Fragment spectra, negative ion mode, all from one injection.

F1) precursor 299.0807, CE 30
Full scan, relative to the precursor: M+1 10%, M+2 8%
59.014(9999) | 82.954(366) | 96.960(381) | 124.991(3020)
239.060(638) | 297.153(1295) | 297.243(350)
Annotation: Formula only (level 4): ion C10H19O8S-; adduct uncertain. tR 0.1 min.
Peaks: m/z 59.014 C2H3O2-; m/z 124.991 C2H5O4S-; m/z 239.060 C8H15O6S- loss of C2H4O2

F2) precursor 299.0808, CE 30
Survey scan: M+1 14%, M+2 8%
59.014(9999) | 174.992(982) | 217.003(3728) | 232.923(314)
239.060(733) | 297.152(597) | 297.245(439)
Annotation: Ion formula C13H16ClN2O4-; adduct and structure open. Likely class: Carboxylic acids and derivatives. Another ion of the same compound would help confirm this. tR 0.8 min.
Peaks: m/z 59.014 C2H3O2-; m/z 174.992 C5H4ClN2O3-; m/z 217.003 C7H6ClN2O4- loss of C6H10; m/z 239.060 C11H12ClN2O2- loss of C2H4O2

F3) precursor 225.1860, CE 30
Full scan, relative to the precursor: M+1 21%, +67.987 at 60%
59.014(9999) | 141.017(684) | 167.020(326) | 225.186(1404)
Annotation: Ion formula C14H25O2-; adduct and structure open. Likely class: Fatty Acyls. tR 1.6 min.
Peaks: m/z 59.014 C2H3O2-; m/z 225.186 precursor
Structure candidates for C14H26O2 [M-H]-, most likely first: 7E-Dodecenyl acetate, CCCCC=CCCCCCCOC(C)=O, p=25%; not listed, p=75%

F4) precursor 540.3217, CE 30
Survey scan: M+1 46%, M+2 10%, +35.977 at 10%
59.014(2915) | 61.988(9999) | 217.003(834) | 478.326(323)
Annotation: Formula only (level 4): ion C25H50NO9S-; adduct uncertain. tR 13.0 min.
Peaks: m/z 59.014 C2H3O2-; m/z 217.003 C4H9O8S-

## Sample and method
Source: Homo sapiens
Mass spectrometer: Thermo Q Exactive Orbitrap
Preparation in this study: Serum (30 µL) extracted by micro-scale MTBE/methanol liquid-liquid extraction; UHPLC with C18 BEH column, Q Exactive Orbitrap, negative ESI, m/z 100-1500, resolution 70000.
Sample: material: blood serum; clinical group: treatment-resistant depression; treatment: ayahuasca; sample source: Blood serum; chromatography: Reversed phase; ACQUITY UPLC BEH C18 (50 x 2.1 mm, 1.7 µm)
Study: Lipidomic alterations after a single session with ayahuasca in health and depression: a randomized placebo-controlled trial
